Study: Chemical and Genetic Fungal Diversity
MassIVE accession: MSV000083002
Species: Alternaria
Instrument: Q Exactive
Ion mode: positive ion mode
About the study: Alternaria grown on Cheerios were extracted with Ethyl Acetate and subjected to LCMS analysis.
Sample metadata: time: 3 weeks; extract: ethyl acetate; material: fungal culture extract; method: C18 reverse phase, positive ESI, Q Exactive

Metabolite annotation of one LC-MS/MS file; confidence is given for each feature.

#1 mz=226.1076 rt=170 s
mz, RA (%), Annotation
80.049, 4.8, C5H6N+
101.060, 10.2, C5H9O2+
108.044, 13.1, C6H6NO+
120.081, 3.7, 
122.060, 4.6, C7H8NO+
134.096, 5.2, C9H12N+
150.091, 7.8, C9H12NO+
152.107, 4.0, 
162.091, 4.2, C10H12NO+
180.102, 100.0, C10H14NO2+
181.105, 5.1, 
198.113, 14.1, C10H16NO3+
208.097, 24.1, C11H14NO3+
226.107, 6.5, C11H16NO4+ precursor
The ion is C11H16NO4+.

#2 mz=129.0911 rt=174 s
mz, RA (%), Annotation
55.018, 4.4, C3H3O+
55.055, 47.4, C4H7+
69.070, 63.6, C5H9+
83.086, 100.0, C6H11+
84.089, 5.3, 
87.080, 24.0, C5H11O+
111.081, 13.0, C7H11O+
129.091, 12.6, C7H13O2+ precursor
The ion is C7H13O2+. Class: Lactones.

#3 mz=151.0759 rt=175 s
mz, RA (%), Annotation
79.054, 34.7, C6H7+
81.070, 9.3, C6H9+
84.056, 6.0, 
87.004, 6.9, 
91.054, 15.9, C7H7+
95.086, 14.5, C7H11+
105.070, 100.0, C8H9+
106.073, 6.3, 
107.086, 27.8, C8H11+
109.065, 13.4, C7H9O+
110.060, 46.3, 
123.080, 16.7, C8H11O+
133.065, 43.3, C9H9O+
151.074, 53.8, C9H11O2+ precursor
The ion is C9H11O2+.

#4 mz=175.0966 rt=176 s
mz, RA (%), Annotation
55.055, 11.2, C4H7+
69.070, 22.4, C5H9+
83.086, 82.1, C6H11+
84.089, 3.8, 
87.080, 13.0, C5H11O+
111.080, 44.1, C7H11O+
129.091, 100.0, C7H13O2+
130.094, 5.5, 
157.086, 8.4, C8H13O3+
175.097, 6.1, C8H15O4+ precursor
The ion is C8H15O4+.

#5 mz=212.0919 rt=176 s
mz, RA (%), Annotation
57.070, 17.4, C4H9+
70.065, 3.3, 
85.065, 3.2, 
125.060, 3.2, 
152.071, 5.9, C8H10NO2+
153.055, 5.8, C8H9O3+
167.070, 3.3, 
170.081, 100.0, C8H12NO3+
171.085, 4.2, 
194.081, 6.6, C10H12NO3+
194.117, 4.2, 
195.065, 23.4, C10H11O4+
195.092, 33.8, 
212.092, 8.3, C10H14NO4+ precursor
The ion is C10H14NO4+.

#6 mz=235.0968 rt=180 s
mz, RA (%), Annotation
121.065, 13.0, C8H9O+
161.060, 12.0, C10H9O2+
161.096, 9.8, C11H13O+
175.075, 21.1, C11H11O2+
185.060, 7.9, C12H9O2+
187.076, 19.3, C12H11O2+
189.055, 33.5, C11H9O3+
189.091, 20.7, C12H13O2+
191.070, 10.6, C11H11O3+
207.065, 100.0, C11H11O4+
216.101, 7.4, 
217.051, 29.9, 
217.085, 65.4, C13H13O3+
235.096, 95.0, C13H15O4+ precursor
The ion is C13H15O4+.

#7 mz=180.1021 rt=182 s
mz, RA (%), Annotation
56.965, 5.1, 
70.065, 15.5, C4H8N+
93.070, 3.8, C7H9+
107.086, 4.5, C8H11+
120.045, 10.4, C7H6NO+
121.065, 6.1, C8H9O+
121.101, 3.7, 
135.081, 4.1, C9H11O+
138.055, 5.1, C7H8NO2+
152.107, 77.6, C9H14NO+
153.111, 5.2, 
161.060, 2.9, 
163.112, 2.7, 
180.102, 100.0, C10H14NO2+ precursor
C10H14NO2+; most likely C10H13NO2 as [M+H]+. No structure assigned.
Ranked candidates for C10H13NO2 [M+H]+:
  0.24 fusaric acid, CCCCc1ccc(C(=O)O)nc1
  0.76 not listed

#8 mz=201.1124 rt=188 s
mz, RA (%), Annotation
93.070, 9.9, C7H9+
95.086, 15.5, C7H11+
109.101, 13.8, C8H13+
119.086, 18.6, C9H11+
123.080, 9.8, C8H11O+
123.117, 14.7, 
137.096, 69.5, C9H13O+
145.050, 11.6, C6H9O4+
147.080, 9.8, C10H11O+
155.107, 16.0, C9H15O2+
165.091, 100.0, C10H13O2+
165.127, 8.1, 
183.102, 40.5, C10H15O3+
201.112, 20.0, C10H17O4+ precursor
The ion is C10H17O4+.

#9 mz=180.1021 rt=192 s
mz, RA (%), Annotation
56.965, 3.8, 
70.065, 9.5, C4H8N+
93.070, 3.8, C7H9+
107.086, 5.0, C8H11+
120.044, 7.3, C7H6NO+
121.065, 3.6, C8H9O+
121.101, 6.8, 
135.081, 11.0, C9H11O+
135.117, 3.7, 
138.055, 3.1, 
152.107, 83.2, C9H14NO+
153.111, 5.6, 
163.112, 4.8, 
180.102, 100.0, C10H14NO2+ precursor
C10H14NO2+; most likely C10H13NO2 as [M+H]+. No structure assigned.
Ranked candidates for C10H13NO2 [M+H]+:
  0.48 fusaric acid, CCCCc1ccc(C(=O)O)nc1
  0.52 not listed

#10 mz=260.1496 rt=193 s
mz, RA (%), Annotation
69.070, 50.7, C5H9+
111.117, 86.2, C8H15+
121.065, 22.6, 
139.112, 85.6, C9H15O+
157.122, 77.8, C9H17O2+
177.091, 18.7, 
185.117, 48.4, C10H17O3+
196.133, 35.2, C11H18NO2+
203.128, 84.6, C10H19O4+
205.086, 17.5, 
214.144, 61.6, C11H20NO3+
224.128, 15.9, C12H18NO3+
242.082, 14.0, 
242.139, 100.0, C12H20NO4+
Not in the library, but it fragments like Suberyl glycine (O=C(O)CCCCCCC(O)=NCC(=O)O) offset by +28.0313 = +C2H4. 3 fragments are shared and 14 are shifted. Likely C12H21NO5, observed as [M+H]+. The link is tentative.

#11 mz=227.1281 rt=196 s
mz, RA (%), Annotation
97.101, 7.2, C7H13+
125.060, 8.0, C7H9O2+
125.096, 10.3, C8H13O+
135.117, 7.2, C10H15+
139.075, 7.4, C8H11O2+
153.055, 14.1, C8H9O3+
153.091, 10.5, C9H13O2+
167.070, 27.5, C9H11O3+
167.107, 12.2, C10H15O2+
181.086, 6.6, C10H13O3+
191.107, 7.2, C12H15O2+
209.082, 51.8, 
209.118, 100.0, C12H17O3+
227.128, 43.4, C12H19O4+ precursor
C12H19O4+; most likely C12H18O4 as [M+H]+. No structure assigned. Class: Pyrans.
Ranked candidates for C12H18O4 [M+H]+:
  0.21 Diapopyrone, Cc1c(O)cc(CCC(C)C(C)O)oc1=O
  0.06 Sydowiones B, CCC(C)C(O)Cc1cc(O)c(C)c(=O)o1
  0.73 not listed

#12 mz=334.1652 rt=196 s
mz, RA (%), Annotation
79.054, 8.9, C6H7+
95.049, 15.8, C6H7O+
105.070, 12.4, C8H9+
107.049, 6.6, C7H7O+
121.065, 100.0, C8H9O+
133.065, 14.8, C9H9O+
135.080, 6.4, C9H11O+
161.060, 15.3, C10H9O2+
164.071, 9.4, C9H10NO2+
241.086, 19.8, C15H13O3+
299.091, 14.7, 
316.154, 8.3, C18H22NO4+
317.102, 9.0, 
334.164, 11.4, C18H24NO5+ precursor
The ion is C18H24NO5+.

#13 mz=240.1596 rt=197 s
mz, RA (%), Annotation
86.060, 28.3, C4H8NO+
95.086, 17.9, C7H11+
109.101, 51.7, C8H13+
137.096, 25.7, C9H13O+
137.133, 48.0, C10H17+
165.128, 17.1, C11H17O+
170.081, 15.7, C8H12NO3+
194.118, 32.4, C11H16NO2+
198.076, 40.5, 
198.113, 100.0, C10H16NO3+
199.116, 32.3, 
205.086, 13.0, 
222.149, 20.2, C13H20NO2+
240.159, 43.7, C13H22NO3+ precursor
The ion is C13H22NO3+.

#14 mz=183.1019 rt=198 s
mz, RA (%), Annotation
85.028, 12.0, C4H5O2+
95.086, 15.5, C7H11+
109.101, 15.4, C8H13+
111.044, 19.2, C6H7O2+
113.964, 31.3, 
123.044, 13.0, C7H7O2+
125.060, 13.7, C7H9O2+
131.974, 19.0, 
137.096, 19.7, C9H13O+
137.133, 25.5, 
139.076, 17.3, C8H11O2+
159.969, 13.9, 
165.091, 37.1, C10H13O2+
183.102, 100.0, C10H15O3+ precursor
The ion is C10H15O3+. Possibly formed in the source.

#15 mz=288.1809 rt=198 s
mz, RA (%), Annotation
69.070, 10.3, C5H9+
86.060, 100.0, C4H8NO+
104.071, 4.4, C4H10NO2+
111.117, 16.1, C8H15+
139.112, 15.5, C9H15O+
157.122, 10.5, C9H17O2+
242.175, 5.3, C13H24NO3+
288.181, 3.1, C14H26NO5+ precursor
C14H26NO5+; most likely C14H25NO5 as [M+H]+. No structure assigned. Class: Carboxylic acids and derivatives.

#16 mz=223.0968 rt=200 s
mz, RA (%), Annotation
95.049, 20.6, C6H7O+
97.065, 39.9, C6H9O+
105.070, 24.2, C8H9+
109.029, 16.1, C6H5O2+
115.075, 18.1, C6H11O2+
123.081, 15.3, C8H11O+
125.023, 14.4, C6H5O3+
131.086, 18.2, C10H11+
163.039, 19.5, C9H7O3+
177.091, 21.2, C11H13O2+
181.086, 29.6, C10H13O3+
187.076, 15.5, C12H11O2+
205.086, 57.8, C12H13O3+
223.096, 100.0, C12H15O4+ precursor
The ion is C12H15O4+.

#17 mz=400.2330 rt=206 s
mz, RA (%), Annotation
83.049, 5.1, C5H7O+
99.044, 8.1, C5H7O2+
125.060, 10.3, C7H9O2+
137.096, 10.8, C9H13O+
175.112, 5.2, C12H15O+
203.107, 9.0, C13H15O2+
221.117, 7.1, C13H17O3+
269.154, 5.5, C18H21O2+
311.164, 7.5, C20H23O3+
329.175, 14.5, C20H25O4+
347.185, 100.0, C20H27O5+
348.189, 14.5, 
365.196, 58.1, C20H29O6+
366.199, 9.0, 
C20H34NO7+; most likely C20H30O7 as [M+NH4]+. No structure assigned.

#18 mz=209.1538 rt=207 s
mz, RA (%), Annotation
69.070, 16.3, C5H9+
71.049, 100.0, C4H7O+
81.070, 54.5, C6H9+
93.070, 20.6, C7H9+
97.065, 61.1, C6H9O+
107.086, 66.5, C8H11+
109.065, 19.1, C7H9O+
109.101, 15.6, C8H13+
121.101, 20.7, 
135.081, 15.5, C9H11O+
149.096, 15.9, C10H13O+
191.106, 19.7, 
191.143, 34.7, C13H19O+
209.154, 52.4, C13H21O2+ precursor
The ion is C13H21O2+.

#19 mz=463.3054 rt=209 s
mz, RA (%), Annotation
85.065, 58.6, C5H9O+
113.060, 49.7, C6H9O2+
159.117, 20.5, C12H15+
249.164, 22.6, C19H21+
267.175, 27.1, 
279.211, 27.0, 
285.185, 24.8, C19H25O2+
297.221, 37.5, C21H29O+
303.195, 32.7, C19H27O3+
387.253, 25.0, C24H35O4+
409.275, 29.1, C27H37O3+
427.286, 22.4, C27H39O4+
445.295, 100.0, C27H41O5+
463.304, 64.2, C27H43O6+ precursor
The ion is C27H43O6+.

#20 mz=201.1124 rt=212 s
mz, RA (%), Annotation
69.034, 34.1, C4H5O+
81.070, 9.6, C6H9+
95.086, 16.9, C7H11+
97.065, 26.2, C6H9O+
109.101, 23.6, C8H13+
112.076, 10.9, 
113.060, 15.2, C6H9O2+
119.086, 9.6, C9H11+
137.096, 47.9, C9H13O+
137.133, 21.1, 
155.107, 9.6, C9H15O2+
165.091, 100.0, C10H13O2+
183.101, 19.7, C10H15O3+
201.111, 19.3, C10H17O4+ precursor
The ion is C10H17O4+.

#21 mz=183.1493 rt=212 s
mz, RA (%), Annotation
57.070, 23.1, C4H9+
72.081, 100.0, C4H10N+
73.084, 3.2, 
83.049, 6.0, C5H7O+
100.076, 64.5, C5H10NO+
156.138, 14.1, C9H18NO+
The ion is C10H19N2O+.

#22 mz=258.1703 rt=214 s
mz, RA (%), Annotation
59.049, 3.0, 
81.070, 5.6, C6H9+
95.086, 7.2, C7H11+
97.101, 8.1, C7H13+
137.133, 100.0, C10H17+
138.136, 5.7, 
155.143, 23.6, C10H19O+
183.138, 10.0, C11H19O2+
201.149, 6.0, C11H21O3+
258.170, 8.4, C13H24NO4+ precursor
The ion is C13H24NO4+. Class: Carboxylic acids and derivatives.

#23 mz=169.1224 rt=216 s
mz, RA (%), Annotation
67.054, 34.9, C5H7+
69.070, 16.0, C5H9+
81.070, 70.9, C6H9+
91.054, 11.6, C7H7+
93.070, 10.2, C7H9+
95.086, 38.7, C7H11+
105.070, 15.1, C8H9+
107.086, 28.6, C8H11+
109.101, 74.0, C8H13+
113.060, 20.1, C6H9O2+
123.117, 100.0, 
133.101, 85.6, C10H13+
151.112, 63.0, C10H15O+
169.122, 17.7, C10H17O2+ precursor
The ion is C10H17O2+. Class: Lactones.

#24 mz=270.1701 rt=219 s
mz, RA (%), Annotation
59.049, 7.1, C3H7O+
69.070, 9.8, C5H9+
83.086, 11.0, C6H11+
86.060, 31.2, C4H8NO+
95.086, 18.4, C7H11+
104.071, 20.3, C4H10NO2+
107.086, 8.3, C8H11+
109.101, 17.3, C8H13+
111.080, 17.3, C7H11O+
135.117, 45.2, C10H15+
149.132, 5.6, C11H17+
153.127, 100.0, C10H17O+
167.143, 12.4, C11H19O+
270.171, 12.0, C14H24NO4+ precursor
The ion is C14H24NO4+.

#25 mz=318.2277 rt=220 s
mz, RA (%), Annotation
69.070, 19.3, C5H9+
85.065, 76.5, C5H9O+
86.060, 71.2, C4H8NO+
87.044, 13.0, C4H7O2+
95.086, 21.2, C7H11+
104.071, 50.6, C4H10NO2+
130.050, 14.2, C5H8NO3+
137.096, 12.8, C9H13O+
151.148, 12.5, C11H19+
179.143, 36.8, 
197.154, 15.4, C12H21O2+
282.206, 17.8, C16H28NO3+
300.217, 100.0, C16H30NO4+
318.228, 55.1, C16H32NO5+ precursor
C16H32NO5+; most likely C16H31NO5 as [M+H]+. No structure assigned.

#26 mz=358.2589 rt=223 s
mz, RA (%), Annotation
74.096, 3.1, C4H12N+
81.070, 3.1, C6H9+
84.081, 4.5, C5H10N+
85.065, 4.3, C5H9O+
101.023, 11.0, C4H5O3+
102.091, 3.9, C5H12NO+
123.117, 4.1, 
145.050, 4.8, C6H9O4+
147.044, 3.2, C9H7O2+
201.112, 10.1, C10H17O4+
218.139, 15.6, C10H20NO4+
258.170, 72.5, C13H24NO4+
259.173, 6.3, 
358.259, 100.0, C19H36NO5+ precursor
C19H36NO5+; most likely C19H35NO5 as [M+H]+. No structure assigned.
Ranked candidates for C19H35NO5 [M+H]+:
  0.20 CCCCOC(=O)CCC(=O)OCCN1C(C)(C)CC(O)CC1(C)C (in silico)
  0.03 CC(C)COC(=O)CCC(=O)OCCN1C(C)(C)CC(O)CC1(C)C (in silico)
  0.77 not listed

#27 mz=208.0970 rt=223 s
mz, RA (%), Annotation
55.055, 31.7, C4H7+
71.049, 7.2, C4H7O+
80.050, 18.4, C5H6N+
81.070, 37.8, C6H9+
83.049, 17.9, C5H7O+
101.060, 65.9, C5H9O2+
108.044, 100.0, C6H6NO+
120.081, 36.5, C8H10N+
122.060, 34.5, C7H8NO+
148.076, 17.7, C9H10NO+
150.091, 22.4, C9H12NO+
162.091, 22.2, C10H12NO+
180.102, 62.7, C10H14NO2+
208.097, 41.0, C11H14NO3+ precursor
The ion is C11H14NO3+.

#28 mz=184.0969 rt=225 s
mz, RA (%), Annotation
57.070, 6.7, C4H9+
67.054, 6.3, C5H7+
72.081, 12.3, C4H10N+
81.070, 8.6, C6H9+
95.049, 14.9, C6H7O+
95.086, 12.3, C7H11+
100.076, 12.1, C5H10NO+
124.076, 78.9, C7H10NO+
125.060, 5.3, C7H9O2+
137.133, 19.9, 
138.136, 4.6, 
139.075, 6.3, C8H11O2+
166.086, 13.9, C9H12NO2+
184.097, 100.0, C9H14NO3+ precursor
The ion is C9H14NO3+.

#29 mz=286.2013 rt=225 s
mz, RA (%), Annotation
81.070, 5.4, C6H9+
86.060, 18.5, C4H8NO+
95.086, 7.7, C7H11+
97.101, 8.9, C7H13+
104.071, 11.4, C4H10NO2+
137.133, 100.0, C10H17+
138.136, 6.0, 
155.143, 21.6, C10H19O+
183.138, 8.8, C11H19O2+
201.149, 6.4, C11H21O3+
286.201, 19.5, C15H28NO4+ precursor
The ion is C15H28NO4+.

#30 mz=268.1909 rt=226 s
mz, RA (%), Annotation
69.070, 26.3, C5H9+
83.086, 30.1, C6H11+
86.060, 100.0, C4H8NO+
87.044, 11.5, C4H7O2+
95.086, 19.5, C7H11+
97.101, 7.6, C7H13+
104.071, 66.4, C4H10NO2+
107.086, 16.2, C8H11+
109.101, 17.7, C8H13+
111.080, 38.6, C7H11O+
123.117, 7.4, 
149.132, 19.2, C11H17+
153.127, 9.2, C10H17O+
167.143, 40.7, C11H19O+
The ion is C15H26NO3+.
